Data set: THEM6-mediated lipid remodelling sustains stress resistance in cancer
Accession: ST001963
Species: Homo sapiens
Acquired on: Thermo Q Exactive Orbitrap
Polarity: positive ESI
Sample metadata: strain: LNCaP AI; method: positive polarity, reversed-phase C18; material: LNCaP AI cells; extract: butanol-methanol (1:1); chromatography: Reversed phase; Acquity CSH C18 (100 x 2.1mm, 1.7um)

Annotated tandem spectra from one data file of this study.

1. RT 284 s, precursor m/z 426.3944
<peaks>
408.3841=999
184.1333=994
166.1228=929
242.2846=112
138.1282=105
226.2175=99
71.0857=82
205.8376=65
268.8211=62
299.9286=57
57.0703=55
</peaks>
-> Ion C26H52NO3+, likely [M+H]+ of C26H51NO3; structure open. Class: Fatty Acyls. Estimated probability 0.92.
Chance of each structure for C26H51NO3 [M+H]+: CCCCCCCCCCCCCCCCNC(=O)CCCCCCCCC(=O)O (in silico): 0.20; other: 0.80

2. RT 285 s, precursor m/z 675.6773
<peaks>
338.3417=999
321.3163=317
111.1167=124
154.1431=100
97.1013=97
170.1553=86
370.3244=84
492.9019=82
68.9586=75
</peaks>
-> The ion is C44H87N2O2+. Estimated probability 0.95.

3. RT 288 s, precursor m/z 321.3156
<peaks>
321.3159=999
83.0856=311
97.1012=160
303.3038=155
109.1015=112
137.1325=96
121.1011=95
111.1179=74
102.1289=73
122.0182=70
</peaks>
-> The ion is C22H41O+. Estimated probability 0.99.

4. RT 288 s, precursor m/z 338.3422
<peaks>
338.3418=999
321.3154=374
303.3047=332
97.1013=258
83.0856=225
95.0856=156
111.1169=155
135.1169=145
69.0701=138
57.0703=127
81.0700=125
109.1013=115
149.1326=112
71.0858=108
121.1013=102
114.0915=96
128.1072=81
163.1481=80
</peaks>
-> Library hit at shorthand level: FA 22:1 amide | C22H43NO | [M+H]+. Double-bond position and branching are not determined. Class: fatty acid amide.

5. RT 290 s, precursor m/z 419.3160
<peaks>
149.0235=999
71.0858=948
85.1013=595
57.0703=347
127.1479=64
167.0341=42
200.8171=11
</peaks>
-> Ion C26H43O4+; neutral C26H42O4, RDBE 6; structure open.

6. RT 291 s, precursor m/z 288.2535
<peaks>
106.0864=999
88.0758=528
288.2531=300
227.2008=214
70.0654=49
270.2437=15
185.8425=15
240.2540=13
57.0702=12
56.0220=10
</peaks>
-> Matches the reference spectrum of Lauryl diethanolamide. Formula C16H33NO3, ion [M+H]+, structure CCCCCCCCCCCC(=O)N(CCO)CCO. Chain isomers are possible. Belongs to Lipids and lipid-like molecules > Fatty Acyls.

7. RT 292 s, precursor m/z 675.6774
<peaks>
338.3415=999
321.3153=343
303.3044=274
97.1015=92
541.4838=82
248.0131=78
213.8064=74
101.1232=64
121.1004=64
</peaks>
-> The ion is C44H87N2O2+. Estimated probability 0.98.

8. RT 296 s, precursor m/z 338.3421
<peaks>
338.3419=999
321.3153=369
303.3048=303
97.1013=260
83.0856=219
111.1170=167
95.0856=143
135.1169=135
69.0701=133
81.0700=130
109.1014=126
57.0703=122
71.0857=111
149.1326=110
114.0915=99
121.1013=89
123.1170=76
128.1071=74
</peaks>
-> [M+H]+ of FA 22:1 amide, C22H43NO; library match, given at the level the spectrum supports. The chain is known only by its carbons and double bonds.

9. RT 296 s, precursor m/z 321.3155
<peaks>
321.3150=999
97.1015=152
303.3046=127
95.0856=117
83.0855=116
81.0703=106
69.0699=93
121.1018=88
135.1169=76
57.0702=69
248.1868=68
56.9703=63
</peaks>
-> The ion is C22H41O+. Estimated probability 0.99.

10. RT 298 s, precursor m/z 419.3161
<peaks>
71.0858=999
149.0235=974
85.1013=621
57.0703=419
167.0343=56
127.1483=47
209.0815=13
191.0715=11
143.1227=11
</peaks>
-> Level 4: C26H42O4 | [M+H]+.

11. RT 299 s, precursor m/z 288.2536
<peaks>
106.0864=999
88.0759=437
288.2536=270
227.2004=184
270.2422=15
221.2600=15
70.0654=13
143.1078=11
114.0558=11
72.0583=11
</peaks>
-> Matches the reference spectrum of Lauryl diethanolamide. Formula C16H33NO3, ion [M+H]+, structure CCCCCCCCCCCC(=O)N(CCO)CCO. Chain isomers are possible. Class: Lipids and lipid-like molecules > Fatty Acyls.

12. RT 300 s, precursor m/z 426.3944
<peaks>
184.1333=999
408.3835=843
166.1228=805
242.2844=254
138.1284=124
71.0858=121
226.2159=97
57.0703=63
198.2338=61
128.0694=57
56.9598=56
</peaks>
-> Ion C26H52NO3+, likely [M+H]+ of C26H51NO3; structure open. Class: Fatty Acyls. Estimated probability 0.92.
Chance of each structure for C26H51NO3 [M+H]+: CCCCCCCCCCCCCCCCNC(=O)CCCCCCCCC(=O)O (in silico): 0.20; other: 0.80
